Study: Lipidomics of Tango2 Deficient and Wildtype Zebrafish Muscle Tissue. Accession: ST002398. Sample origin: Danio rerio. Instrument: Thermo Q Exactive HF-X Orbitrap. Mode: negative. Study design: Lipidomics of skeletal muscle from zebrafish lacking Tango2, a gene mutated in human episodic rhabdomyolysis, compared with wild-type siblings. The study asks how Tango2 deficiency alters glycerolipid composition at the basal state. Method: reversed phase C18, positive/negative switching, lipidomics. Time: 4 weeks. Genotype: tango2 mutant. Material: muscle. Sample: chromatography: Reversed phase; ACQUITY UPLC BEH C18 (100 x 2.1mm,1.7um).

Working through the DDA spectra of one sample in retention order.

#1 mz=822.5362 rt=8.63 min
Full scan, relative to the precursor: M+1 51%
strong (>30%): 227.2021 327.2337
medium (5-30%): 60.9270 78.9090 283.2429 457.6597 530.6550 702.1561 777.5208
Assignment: Unknown.

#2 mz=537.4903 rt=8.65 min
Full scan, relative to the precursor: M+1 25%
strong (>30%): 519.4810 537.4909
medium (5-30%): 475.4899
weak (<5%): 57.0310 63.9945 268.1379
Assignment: The ion is C34H65O4-. (p = 0.99).
Peaks: 475.4899: C33H63O- (loss of CH2O3) | 519.4810: C34H63O3- (loss of H2O) | 537.4909: precursor
Possible structures for C34H66O4 [M-H]- (probability): 2-ethyl-2,3-dioctylhexadecanedioic acid, CCCCCCCCC(CCCCCCCCCCCCC(=O)O)C(CC)(CCCCCCCC)C(=O)O (12%) | 4-ethyl-2,2-dioctylhexadecanedioic acid, CCCCCCCCC(CCCCCCCC)(CC(CC)CCCCCCCCCCCC(=O)O)C(=O)O (4%) | not listed (84%)

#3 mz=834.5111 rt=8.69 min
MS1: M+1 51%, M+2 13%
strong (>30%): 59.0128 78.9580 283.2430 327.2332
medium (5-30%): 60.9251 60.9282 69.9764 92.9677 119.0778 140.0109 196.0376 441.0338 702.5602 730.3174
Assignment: Lipid: PE 22:6_22:6 (C49H74NO8P, [M-H]-). Chain lengths come from the fragments; sn-positions and double-bond positions are open.
Peaks: 196.0376: C9H8O5-•

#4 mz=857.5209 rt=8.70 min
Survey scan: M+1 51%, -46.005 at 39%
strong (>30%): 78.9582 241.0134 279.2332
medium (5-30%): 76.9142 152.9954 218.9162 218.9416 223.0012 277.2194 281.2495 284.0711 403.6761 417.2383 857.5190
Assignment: phosphatidylinositol; PI 18:2_18:2; C45H79O13P; [M-H]-. Double-bond positions are not determined.
Peaks: 241.0134: C6H10O8P- | 277.2194: C18H29O2- | 279.2332: C18H31O2- | 281.2495: C18H33O2- | 857.5190: precursor

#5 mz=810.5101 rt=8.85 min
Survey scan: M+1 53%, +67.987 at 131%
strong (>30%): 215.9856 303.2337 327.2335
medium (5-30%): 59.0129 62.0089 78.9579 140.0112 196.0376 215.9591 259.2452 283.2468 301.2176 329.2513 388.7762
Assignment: PE 20:4_22:6, C47H74NO8P, [M-H]-; phosphatidylethanolamine by its class-specific fragments. Chain lengths come from the fragments; sn-positions and double-bond positions are open.
Peaks: 140.0112: C6H4O4-• | 196.0376: C9H8O5-• | 259.2452: C19H31- | 301.2176: C20H29O2- | 303.2337: C20H31O2- | 327.2335: C22H31O2- | 329.2513: C22H33O2-

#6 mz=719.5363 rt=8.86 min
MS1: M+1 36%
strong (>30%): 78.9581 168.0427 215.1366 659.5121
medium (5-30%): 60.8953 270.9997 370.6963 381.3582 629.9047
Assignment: Fragments are those of a sphingomyelin. Mass fits SM 32:1;O2, C37H75N2O6P, as [M+HCOO]-.
Peaks: 168.0427: C8H8O4-•

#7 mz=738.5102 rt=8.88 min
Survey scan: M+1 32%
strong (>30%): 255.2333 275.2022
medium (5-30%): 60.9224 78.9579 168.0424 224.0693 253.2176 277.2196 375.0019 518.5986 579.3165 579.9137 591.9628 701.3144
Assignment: Ion C41H73NO8P-, likely [M-H]- of C41H74NO8P; structure open. Class: Glycerophospholipids. (p = 0.94).
Peaks: 253.2176: C16H29O2- | 255.2333: C16H31O2- | 275.2022: C18H27O2- | 277.2196: C18H29O2-
Possible structures for C41H74NO8P [M-H]- (probability): CCC=CCC=CCC=CCC=CCCCCC(=O)OC(COC(=O)CCCCCCCCCCCCCCC)COP(=O)(O)OCCN(C)C (20%) | CCC=CCC=CCC=CCC=CCCCCC(=O)OCC(COP(=O)(O)OCCN(C)C)OC(=O)CCCCCCCCCCCCCCC (19%) | not listed (61%)

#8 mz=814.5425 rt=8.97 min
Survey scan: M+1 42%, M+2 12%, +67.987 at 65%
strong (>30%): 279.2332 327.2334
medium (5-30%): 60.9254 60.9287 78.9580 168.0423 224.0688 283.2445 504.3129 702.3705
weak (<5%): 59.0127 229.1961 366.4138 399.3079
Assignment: Ion C47H77NO8P-, likely [M-H]- of C47H78NO8P; structure open. (p = 0.97).
Peaks: 279.2332: C18H31O2- | 283.2445: C21H31- | 327.2334: C22H31O2- | 399.3079: C30H39-
Possible structures for C47H78NO8P [M-H]- (probability): CCC=CCC=CCC=CCC=CCC=CCC=CCCC(=O)OC(COC(=O)CCCCCCCC=CCC=CCCCCC)COP(=O)(O)OCCN(C)C (30%) | CCC=CCC=CCC=CCC=CCC=CCC=CCCC(=O)OCC(COP(=O)(O)OCCN(C)C)OC(=O)CCCCCCCC=CCC=CCCCCC (29%) | CCC=CCC=CCC=CCC=CCC=CCCCC(=O)OCC(COP(=O)(O)OCCN(C)C)OC(=O)CCCCCCC=CCC=CCC=CCCCCC (4%) | not listed (37%)

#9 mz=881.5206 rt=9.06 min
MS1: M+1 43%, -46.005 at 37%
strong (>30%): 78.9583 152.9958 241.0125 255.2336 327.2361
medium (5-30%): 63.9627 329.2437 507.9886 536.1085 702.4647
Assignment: Level 3: PI 16:0_22:6 | C47H79O13P | [M-H]-. Chain lengths come from the fragments; sn-positions and double-bond positions are open.
Peaks: 152.9958: C3H6O5P- | 241.0125: C6H10O8P- | 255.2336: C16H31O2- | 702.4647: C41H67O7P-•

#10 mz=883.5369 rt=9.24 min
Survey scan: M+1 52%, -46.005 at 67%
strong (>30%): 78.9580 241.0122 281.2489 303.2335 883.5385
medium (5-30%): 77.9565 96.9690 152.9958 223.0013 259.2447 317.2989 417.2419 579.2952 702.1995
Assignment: Fragments are those of a phosphatidylinositol. Mass fits PI 18:1_20:4, C47H81O13P, as [M-H]-.
Peaks: 96.9690: H2O4P- | 152.9958: C3H6O5P- | 223.0013: C6H8O7P- | 241.0122: C6H10O8P- | 259.2447: C19H31- | 281.2489: C18H33O2- | 303.2335: C20H31O2- | 417.2419: C21H38O6P- | 579.2952: C27H48O11P- | 883.5385: precursor

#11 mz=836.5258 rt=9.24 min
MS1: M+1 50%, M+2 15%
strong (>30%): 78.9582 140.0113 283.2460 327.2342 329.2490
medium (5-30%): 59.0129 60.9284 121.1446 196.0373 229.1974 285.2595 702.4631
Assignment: phosphatidylethanolamine; PE 22:5_22:6; C49H76NO8P; [M-H]-.
Peaks: 140.0113: C6H4O4-• | 229.1974: C17H25- | 285.2595: C21H33- | 327.2342: C22H31O2- | 329.2490: C22H33O2-

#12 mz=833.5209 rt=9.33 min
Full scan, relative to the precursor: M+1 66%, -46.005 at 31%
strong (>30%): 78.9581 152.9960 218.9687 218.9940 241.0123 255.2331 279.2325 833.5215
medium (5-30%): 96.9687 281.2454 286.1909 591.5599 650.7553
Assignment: Head-group and chain ions give phosphatidylinositol: PI 16:0_18:2, C43H79O13P, [M-H]-.
Peaks: 152.9960: C3H6O5P- | 241.0123: C6H10O8P- | 255.2331: C16H31O2- | 833.5215: precursor

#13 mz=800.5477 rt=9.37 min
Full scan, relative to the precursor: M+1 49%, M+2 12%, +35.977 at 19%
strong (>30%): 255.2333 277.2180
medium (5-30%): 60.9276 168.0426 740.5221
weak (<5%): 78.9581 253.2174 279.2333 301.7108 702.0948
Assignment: Level 3: PC 16:0_18:3 | C42H78NO8P | [M+HCOO]-.
Peaks: 253.2174: C16H29O2- | 255.2333: C16H31O2- | 277.2180: C18H29O2- | 279.2333: C18H31O2-

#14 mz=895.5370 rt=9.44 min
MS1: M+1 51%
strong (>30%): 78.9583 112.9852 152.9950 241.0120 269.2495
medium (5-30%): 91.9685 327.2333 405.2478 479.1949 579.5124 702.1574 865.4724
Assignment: Level 3: PI 17:0_22:6 | C48H81O13P | [M-H]-. Double-bond positions are not determined.
Peaks: 241.0120: C6H10O8P- | 269.2495: C17H33O2-

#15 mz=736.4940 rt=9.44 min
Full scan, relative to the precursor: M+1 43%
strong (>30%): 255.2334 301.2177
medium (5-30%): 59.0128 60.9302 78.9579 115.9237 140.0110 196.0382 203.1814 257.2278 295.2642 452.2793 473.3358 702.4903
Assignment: Head-group and chain ions give phosphatidylethanolamine: PE 16:0_20:5, C41H72NO8P, [M-H]-.
Peaks: 196.0382: C5H11NO5P- | 203.1814: C15H23- | 255.2334: C16H31O2- | 257.2278: C19H29- | 301.2177: C20H29O2- | 452.2793: C21H43NO7P-

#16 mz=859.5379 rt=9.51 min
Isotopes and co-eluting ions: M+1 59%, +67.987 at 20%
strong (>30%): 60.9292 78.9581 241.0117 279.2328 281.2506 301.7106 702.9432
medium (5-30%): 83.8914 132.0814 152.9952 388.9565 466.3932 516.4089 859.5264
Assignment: PI 18:1_18:2, C45H81O13P, [M-H]-; phosphatidylinositol by its class-specific fragments.
Peaks: 281.2506: C18H33O2-

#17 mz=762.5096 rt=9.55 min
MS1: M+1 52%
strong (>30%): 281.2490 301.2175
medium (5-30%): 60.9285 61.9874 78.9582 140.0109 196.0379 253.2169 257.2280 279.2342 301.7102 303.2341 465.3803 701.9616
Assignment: [M-H]- of PE 18:1_20:5, C43H74NO8P (rule-based lipid annotation). Double-bond positions are not determined.
Peaks: 257.2280: C19H29- | 279.2342: C18H31O2- | 281.2490: C18H33O2- | 301.2175: C20H29O2- | 303.2341: C20H31O2-

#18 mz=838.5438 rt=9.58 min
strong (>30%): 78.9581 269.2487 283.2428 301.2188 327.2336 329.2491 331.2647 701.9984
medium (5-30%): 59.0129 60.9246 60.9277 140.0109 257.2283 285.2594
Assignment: Ion C49H77NO8P-, likely [M-H]- of C49H78NO8P; structure open. Class: Glycerophospholipids. (p = 0.91).
Peaks: 257.2283: C19H29- | 269.2487: C17H33O2- | 285.2594: C21H33- | 301.2188: C20H29O2- | 327.2336: C22H31O2- | 329.2491: C22H33O2- | 331.2647: C22H35O2-

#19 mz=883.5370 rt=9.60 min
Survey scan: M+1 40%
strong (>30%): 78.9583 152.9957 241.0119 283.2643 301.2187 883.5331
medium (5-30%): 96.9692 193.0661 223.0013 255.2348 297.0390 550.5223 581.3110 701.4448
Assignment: [M-H]- of PI 18:0_20:5, C47H81O13P (rule-based lipid annotation).
Peaks: 96.9692: H2O4P- | 152.9957: C3H6O5P- | 193.0661: C14H9O- | 223.0013: C6H8O7P- | 255.2348: C16H31O2- | 283.2643: C18H35O2- | 297.0390: C9H14O9P- | 301.2187: C20H29O2- | 581.3110: C27H50O11P- | 883.5331: precursor

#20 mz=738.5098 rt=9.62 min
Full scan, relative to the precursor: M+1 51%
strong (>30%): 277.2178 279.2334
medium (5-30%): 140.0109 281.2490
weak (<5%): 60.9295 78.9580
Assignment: Lipid: PE 18:2_18:2 (C41H74NO8P, [M-H]-). Double-bond positions are not determined.
Peaks: 277.2178: C18H29O2- | 279.2334: C18H31O2- | 281.2490: C18H33O2-

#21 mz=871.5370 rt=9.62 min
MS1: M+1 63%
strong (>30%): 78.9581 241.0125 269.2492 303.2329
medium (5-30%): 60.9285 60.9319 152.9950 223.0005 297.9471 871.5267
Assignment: phosphatidylinositol; PI 17:0_20:4; C46H81O13P; [M-H]-.
Peaks: 241.0125: C6H10O8P- | 269.2492: C17H33O2-

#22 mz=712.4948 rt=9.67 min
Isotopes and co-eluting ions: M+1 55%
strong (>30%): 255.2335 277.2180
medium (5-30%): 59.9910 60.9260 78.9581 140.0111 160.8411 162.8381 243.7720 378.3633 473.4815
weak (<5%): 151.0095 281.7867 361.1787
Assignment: Head-group and chain ions give phosphatidylethanolamine: PE 16:0_18:3, C39H72NO8P, [M-H]-. Chain lengths come from the fragments; sn-positions and double-bond positions are open.
Peaks: 255.2335: C16H31O2- | 277.2180: C18H29O2- | 361.1787: C17H30O6P-

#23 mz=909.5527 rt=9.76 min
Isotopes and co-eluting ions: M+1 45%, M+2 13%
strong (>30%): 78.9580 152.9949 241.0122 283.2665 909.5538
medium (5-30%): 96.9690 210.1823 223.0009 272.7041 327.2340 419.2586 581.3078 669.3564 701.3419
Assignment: [M-H]- of PI 18:0_22:6, C49H83O13P (rule-based lipid annotation).
Peaks: 241.0122: C6H10O8P- | 283.2665: C18H35O2- | 327.2340: C22H31O2- | 419.2586: C21H40O6P- | 909.5538: precursor

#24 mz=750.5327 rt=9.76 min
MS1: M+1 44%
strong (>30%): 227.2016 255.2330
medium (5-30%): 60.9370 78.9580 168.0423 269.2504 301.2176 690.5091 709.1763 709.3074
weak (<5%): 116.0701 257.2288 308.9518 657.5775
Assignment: PC 14:0_16:0, C38H76NO8P, [M+HCOO]-; phosphatidylcholine by its class-specific fragments.
Peaks: 257.2288: C19H29- | 269.2504: C17H33O2- | 301.2176: C20H29O2- | 690.5091: C37H73NO8P- (loss of C2H4O2)

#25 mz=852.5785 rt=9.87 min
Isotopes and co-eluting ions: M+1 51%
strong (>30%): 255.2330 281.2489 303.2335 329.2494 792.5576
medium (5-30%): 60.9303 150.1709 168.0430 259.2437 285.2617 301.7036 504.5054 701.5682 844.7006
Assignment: PC 38:5, C46H82NO8P, [M+HCOO]-; phosphatidylcholine by its class-specific fragments.
Peaks: 168.0430: C4H11NO4P- | 259.2437: C19H31- | 281.2489: C18H33O2- | 303.2335: C20H31O2- | 329.2494: C22H33O2- | 701.5682: C44H78O4P- (loss of C3H5NO6) | 792.5576: C45H79NO8P- (loss of C2H4O2)

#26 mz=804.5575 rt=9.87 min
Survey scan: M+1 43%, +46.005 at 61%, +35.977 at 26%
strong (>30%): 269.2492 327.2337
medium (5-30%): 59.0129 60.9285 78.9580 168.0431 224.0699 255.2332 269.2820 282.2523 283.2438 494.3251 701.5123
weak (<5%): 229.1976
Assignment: Ion C46H79NO8P-, likely [M-H]- of C46H80NO8P; structure open. (p = 0.91).
Peaks: 168.0431: C4H11NO4P- | 224.0699: C7H15NO5P- | 229.1976: C17H25- | 255.2332: C16H31O2- | 269.2492: C17H33O2- | 283.2438: C21H31- | 327.2337: C22H31O2-

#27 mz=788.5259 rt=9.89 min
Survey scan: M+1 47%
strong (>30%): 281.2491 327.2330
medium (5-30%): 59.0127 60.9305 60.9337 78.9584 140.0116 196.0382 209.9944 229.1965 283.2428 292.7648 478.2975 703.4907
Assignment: Level 3: PE 18:1_22:6 | C45H76NO8P | [M-H]-.
Peaks: 140.0116: C2H7NO4P- | 196.0382: C5H11NO5P- | 229.1965: C17H25- | 281.2491: C18H33O2- | 327.2330: C15H36O5P-

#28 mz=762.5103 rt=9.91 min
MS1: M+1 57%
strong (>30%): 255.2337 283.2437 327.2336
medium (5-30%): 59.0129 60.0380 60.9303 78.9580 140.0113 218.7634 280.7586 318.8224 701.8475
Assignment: Head-group and chain ions give phosphatidylethanolamine: PE 16:0_22:6, C43H74NO8P, [M-H]-.
Peaks: 140.0113: C6H4O4-• | 255.2337: C16H31O2- | 283.2437: C21H31- | 327.2336: C22H31O2-

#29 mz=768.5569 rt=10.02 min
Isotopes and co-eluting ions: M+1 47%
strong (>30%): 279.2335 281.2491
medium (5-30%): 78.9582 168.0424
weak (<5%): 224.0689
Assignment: Ion C43H79NO8P-, likely [M-H]- of C43H80NO8P; structure open. (p = 0.99).
Peaks: 279.2335: C18H31O2- | 281.2491: C18H33O2-
Possible structures for C43H80NO8P [M-H]- (probability): PE-NMe2(18:2(9Z,12Z)/18:1(9Z)), CCCCCC=CCC=CCCCCCCCC(=O)OCC(COP(=O)(O)OCCN(C)C)OC(=O)CCCCCCCC=CCCCCCCCC (14%) | PE-NMe2(18:1(9Z)/18:2(9Z,12Z)), CCCCCC=CCC=CCCCCCCCC(=O)OC(COC(=O)CCCCCCCC=CCCCCCCCC)COP(=O)(O)OCCN(C)C (3%) | not listed (83%)

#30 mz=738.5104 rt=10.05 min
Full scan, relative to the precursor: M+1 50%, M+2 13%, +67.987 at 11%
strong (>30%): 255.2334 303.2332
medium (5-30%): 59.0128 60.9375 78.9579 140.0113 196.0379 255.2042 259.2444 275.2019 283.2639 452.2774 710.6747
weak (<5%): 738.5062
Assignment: Head-group and chain ions give phosphatidylethanolamine: PE 16:0_20:4, C41H74NO8P, [M-H]-. Chain lengths come from the fragments; sn-positions and double-bond positions are open.
Peaks: 255.2334: C16H31O2- | 259.2444: C19H31- | 275.2019: C18H27O2- | 303.2332: C20H31O2- | 738.5062: precursor
